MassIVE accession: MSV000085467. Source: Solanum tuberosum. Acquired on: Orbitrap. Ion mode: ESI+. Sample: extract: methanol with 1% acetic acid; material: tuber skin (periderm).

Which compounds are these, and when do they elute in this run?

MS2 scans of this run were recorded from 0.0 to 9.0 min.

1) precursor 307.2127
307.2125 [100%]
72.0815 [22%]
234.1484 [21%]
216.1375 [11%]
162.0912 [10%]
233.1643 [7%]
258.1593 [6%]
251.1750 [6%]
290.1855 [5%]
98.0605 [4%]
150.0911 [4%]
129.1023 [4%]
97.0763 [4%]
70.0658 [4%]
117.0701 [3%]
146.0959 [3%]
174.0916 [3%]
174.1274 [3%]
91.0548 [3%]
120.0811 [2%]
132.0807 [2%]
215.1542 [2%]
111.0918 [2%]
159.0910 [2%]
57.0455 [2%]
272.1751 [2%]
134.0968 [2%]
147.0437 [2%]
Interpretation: Formula C16H26N4O2 ([M+H]+), rings plus double bonds: 6. No structure assigned. RT = 1.3 min.
Peak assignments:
- 57.0455 C2H5N2+
- 70.0658 C4H8N+
- 72.0815 C4H10N+
- 91.0548 C7H7+
- 97.0763 C5H9N2+
- 98.0605 C5H8NO+
- 111.0918 C6H11N2+
- 117.0701 C9H9+
- 120.0811 C8H10N+
- 129.1023 C6H13N2O+
- 132.0807 C9H10N+
- 134.0968 C9H12N+
- 146.0959 C10H12N+
- 147.0437 C9H7O2+
- 150.0911 C9H12NO+
- 159.0910 C10H11N2+
- 162.0912 C10H12NO+
- 174.0916 C11H12NO+
- 174.1274 C12H16N+
- 215.1542 C14H19N2+ (loss of C2H8N2O2)
- 233.1643 C14H21N2O+ (loss of C2H6N2O)
- 234.1484 C14H20NO2+ (loss of C2H7N3)
- 251.1750 C14H23N2O2+ (loss of C2H4N2)
- 258.1593 C15H20N3O+ (loss of CH7NO)
- 272.1751 C16H22N3O+ (loss of H2O + NH3)
- 290.1855 C16H24N3O2+ (loss of NH3)
- 307.2125 C16H27N4O2+ (precursor)

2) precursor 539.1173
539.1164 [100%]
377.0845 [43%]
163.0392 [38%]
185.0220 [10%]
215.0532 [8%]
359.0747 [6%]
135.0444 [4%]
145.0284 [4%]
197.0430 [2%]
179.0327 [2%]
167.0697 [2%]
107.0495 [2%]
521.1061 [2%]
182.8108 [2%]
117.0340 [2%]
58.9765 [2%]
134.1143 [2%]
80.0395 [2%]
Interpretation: [M+Na]+ of C25H24O12. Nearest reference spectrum Isochlorogenic acid A, O=C(C=Cc1ccc(O)c(O)c1)OC1CC(O)(C(=O)O)CC(OC(=O)C=Cc2ccc(O)c(O)c2)C1O; the fit is partial, so an isomer is as likely. Ambiguous: 3,4-di-O-caffeoylquinic acid (O=C(C=Cc1ccc(O)c(O)c1)OC1CC(O)(C(=O)O)CC(O)C1OC(=O)C=Cc1ccc(O)c(O)c1) fits too. RT = 1.6 min.
Peak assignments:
- 163.0392 C9H7O3+
- 179.0327 C7H8NaO4+
- 185.0220 C9H6NaO3+
- 197.0430 C7H10NaO5+
- 215.0532 C7H12NaO6+
- 377.0845 C16H18NaO9+
- 521.1061 C25H22NaO11+ (loss of H2O)
- 539.1164 C25H24NaO12+ (precursor)

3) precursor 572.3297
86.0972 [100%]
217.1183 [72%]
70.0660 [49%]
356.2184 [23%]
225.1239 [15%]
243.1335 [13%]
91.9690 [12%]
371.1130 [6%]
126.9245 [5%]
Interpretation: C26H46N5O9+; most likely C26H45N5O9 as [M+H]+. No structure assigned. Likely class: Polypeptides. RT = 1.8 min.
Peak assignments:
- 70.0660 C4H8N+
- 86.0972 C5H12N+
- 217.1183 C9H17N2O4+
- 225.1239 C11H17N2O3+
- 243.1335 C11H19N2O4+
- 356.2184 C17H30N3O5+

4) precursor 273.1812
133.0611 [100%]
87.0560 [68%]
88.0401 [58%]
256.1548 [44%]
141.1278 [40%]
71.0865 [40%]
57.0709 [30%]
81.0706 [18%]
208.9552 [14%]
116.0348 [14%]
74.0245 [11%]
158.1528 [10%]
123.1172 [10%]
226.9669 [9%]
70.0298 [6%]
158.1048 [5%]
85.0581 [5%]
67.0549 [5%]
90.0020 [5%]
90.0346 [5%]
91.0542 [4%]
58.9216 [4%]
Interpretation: C13H25N2O4+; most likely C13H24N2O4 as [M+H]+. No structure assigned. RT = 2.5 min.
Structure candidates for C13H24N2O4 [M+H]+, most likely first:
- 0.11 Asn-C9:0, CCCCCCCCC(=O)NC(CC(N)=O)C(=O)O (in silico)
- 0.89 something else
Peak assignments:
- 57.0709 C4H9+
- 67.0549 C5H7+
- 70.0298 C3H4NO+
- 71.0865 C5H11+
- 74.0245 C2H4NO2+
- 81.0706 C6H9+
- 87.0560 C3H7N2O+
- 88.0401 C3H6NO2+
- 90.0346 C6H4N+
- 91.0542 C7H7+
- 116.0348 C4H6NO3+
- 123.1172 C9H15+
- 133.0611 C4H9N2O3+
- 141.1278 C9H17O+
- 256.1548 C13H22NO4+ (loss of NH3)

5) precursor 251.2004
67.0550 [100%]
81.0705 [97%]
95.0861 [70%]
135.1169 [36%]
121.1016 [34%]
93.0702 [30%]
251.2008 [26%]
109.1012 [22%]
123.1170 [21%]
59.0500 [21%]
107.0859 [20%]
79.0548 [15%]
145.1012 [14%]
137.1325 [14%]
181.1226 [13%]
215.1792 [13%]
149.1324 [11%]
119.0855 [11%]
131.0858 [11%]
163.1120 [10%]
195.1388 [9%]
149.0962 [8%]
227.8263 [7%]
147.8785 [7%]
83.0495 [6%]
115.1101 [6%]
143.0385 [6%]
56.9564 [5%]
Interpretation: Ion formula C16H27O2+; adduct and structure open. RT = 4.0 min.
Peak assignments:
- 59.0500 C3H7O+
- 67.0550 C5H7+
- 79.0548 C6H7+
- 81.0705 C6H9+
- 83.0495 C5H7O+
- 93.0702 C7H9+
- 95.0861 C7H11+
- 107.0859 C8H11+
- 109.1012 C8H13+
- 119.0855 C9H11+
- 121.1016 C9H13+
- 123.1170 C9H15+
- 131.0858 C10H11+
- 135.1169 C10H15+
- 137.1325 C10H17+
- 149.0962 C10H13O+
- 149.1324 C11H17+
- 163.1120 C11H15O+ (loss of C5H12O)
- 181.1226 C11H17O2+ (loss of C5H10)
- 195.1388 C12H19O2+ (loss of C4H8)
- 215.1792 C16H23+ (loss of 2 H2O)
- 251.2008 C16H27O2+ (precursor)

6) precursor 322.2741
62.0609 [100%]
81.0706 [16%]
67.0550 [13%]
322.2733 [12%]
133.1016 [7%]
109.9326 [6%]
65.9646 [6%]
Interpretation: Level 3: NAE 18:3 | C20H35NO2 | [M+H]+. RT = 4.7 min.
Peak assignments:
- 62.0609 C2H8NO+
- 67.0550 C5H7+
- 81.0706 C6H9+
- 133.1016 C10H13+
- 322.2733 C20H36NO2+ (precursor)

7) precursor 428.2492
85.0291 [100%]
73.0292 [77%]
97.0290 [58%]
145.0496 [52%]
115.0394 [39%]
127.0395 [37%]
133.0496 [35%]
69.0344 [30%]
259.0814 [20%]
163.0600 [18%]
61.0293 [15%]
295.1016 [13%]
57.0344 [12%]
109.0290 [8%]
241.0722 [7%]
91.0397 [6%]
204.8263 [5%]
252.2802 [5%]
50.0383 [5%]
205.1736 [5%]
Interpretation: C18H38NO10+; most likely C18H34O10 as [M+NH4]+. No structure assigned. Likely class: Fatty Acyls. RT = 1.8 min.
Structure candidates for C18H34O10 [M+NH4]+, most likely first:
- 0.20 CCCCCCCOC1OC(COC2OCC(O)C(O)C2O)C(O)C(O)C1O (in silico)
- 0.80 something else
Peak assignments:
- 57.0344 C3H5O+
- 61.0293 C2H5O2+
- 69.0344 C4H5O+
- 73.0292 C3H5O2+
- 85.0291 C4H5O2+
- 91.0397 C3H7O3+
- 97.0290 C5H5O2+
- 109.0290 C6H5O2+
- 115.0394 C5H7O3+
- 127.0395 C6H7O3+
- 133.0496 C5H9O4+
- 145.0496 C6H9O4+
- 163.0600 C6H11O5+

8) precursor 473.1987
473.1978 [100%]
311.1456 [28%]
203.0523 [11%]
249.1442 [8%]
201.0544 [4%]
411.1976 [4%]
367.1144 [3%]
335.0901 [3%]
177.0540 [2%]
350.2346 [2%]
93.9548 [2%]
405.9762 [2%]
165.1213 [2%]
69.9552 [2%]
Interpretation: C20H34NaO11+; most likely C20H34O11 as [M+Na]+. No structure assigned. RT = 1.5 min.
Peak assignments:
- 177.0540 C10H9O3+
- 201.0544 C12H9O3+
- 203.0523 C6H12NaO6+
- 311.1456 C14H24NaO6+
- 411.1976 C19H32NaO8+ (loss of CH2O3)
- 473.1978 C20H34NaO11+ (precursor)

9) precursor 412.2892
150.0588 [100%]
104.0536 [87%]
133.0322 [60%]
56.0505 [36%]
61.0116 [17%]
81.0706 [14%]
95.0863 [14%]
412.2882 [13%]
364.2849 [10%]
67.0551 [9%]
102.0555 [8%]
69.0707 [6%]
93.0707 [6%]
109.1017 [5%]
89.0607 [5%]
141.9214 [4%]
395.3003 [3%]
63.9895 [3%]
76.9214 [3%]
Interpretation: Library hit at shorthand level: FA 18:2 amide of methionine | C23H41NO3S | [M+H]+. RT = 5.6 min.
Peak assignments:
- 56.0505 C3H6N+
- 61.0116 C2H5S+
- 67.0551 C5H7+
- 69.0707 C5H9+
- 81.0706 C6H9+
- 93.0707 C7H9+
- 95.0863 C7H11+
- 102.0555 C4H8NO2+
- 104.0536 C4H10NS+
- 109.1017 C8H13+
- 133.0322 C5H9O2S+
- 150.0588 C5H12NO2S+
- 364.2849 C22H38NO3+ (loss of CH4S)
- 412.2882 C23H42NO3S+ (precursor)

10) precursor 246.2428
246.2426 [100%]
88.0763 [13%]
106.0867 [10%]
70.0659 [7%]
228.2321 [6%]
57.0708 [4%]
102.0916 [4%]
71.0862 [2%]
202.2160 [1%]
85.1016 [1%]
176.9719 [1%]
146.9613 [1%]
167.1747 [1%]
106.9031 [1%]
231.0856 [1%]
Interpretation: Ion formula C14H32NO2+; adduct and structure open. RT = 2.7 min.
Peak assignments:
- 57.0708 C4H9+
- 71.0862 C5H11+
- 85.1016 C6H13+
- 202.2160 C12H28NO+ (loss of C2H4O)
- 228.2321 C14H30NO+ (loss of H2O)
- 246.2426 C14H32NO2+ (precursor)

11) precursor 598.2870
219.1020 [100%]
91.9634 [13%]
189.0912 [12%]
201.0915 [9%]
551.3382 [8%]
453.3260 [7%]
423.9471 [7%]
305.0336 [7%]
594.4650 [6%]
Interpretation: Ion formula C29H44NO12+; adduct and structure open. RT = 1.6 min.
Structure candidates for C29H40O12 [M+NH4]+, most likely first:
- 0.09 COc1cc(C2c3c(cc(CO)c(O)c3CO)CC(CO)C2COC2OC(CO)C(C)C(O)C2O)cc(CO)c1O
- 0.05 COc1cc2c(c(OC)c1O)C(c1cc(OC)c(OC)c(OC)c1)C(COC1OC(C)C(O)C(O)C1O)C(CO)C2
- 0.86 something else
Peak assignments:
- 189.0912 C12H13O2+
- 201.0915 C13H13O2+
- 219.1020 C13H15O3+

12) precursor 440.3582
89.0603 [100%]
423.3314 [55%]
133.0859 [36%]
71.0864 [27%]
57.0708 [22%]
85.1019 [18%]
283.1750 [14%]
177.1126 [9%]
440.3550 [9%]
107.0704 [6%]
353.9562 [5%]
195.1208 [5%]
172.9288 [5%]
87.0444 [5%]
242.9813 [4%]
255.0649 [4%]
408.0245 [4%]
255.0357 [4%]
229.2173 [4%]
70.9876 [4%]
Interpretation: C22H50NO7+; most likely C22H46O7 as [M+NH4]+. No structure assigned. RT = 4.6 min.
Structure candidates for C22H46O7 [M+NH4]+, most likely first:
- 0.45 CCCCCCCCCCOCCOCCOCCOCCOCCOCCO
- 0.06 CC(C)CCCCCCCOCCOCCOCCOCCOCCOCCO
- 0.49 something else
Peak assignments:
- 57.0708 C4H9+
- 71.0864 C5H11+
- 85.1019 C6H13+
- 87.0444 C4H7O2+
- 89.0603 C4H9O2+
- 107.0704 C4H11O3+
- 133.0859 C6H13O3+
- 177.1126 C8H17O4+
- 229.2173 C14H29O2+
- 283.1750 C12H27O7+
- 423.3314 C22H47O7+ (loss of NH3)
- 440.3550 C22H50NO7+ (precursor)
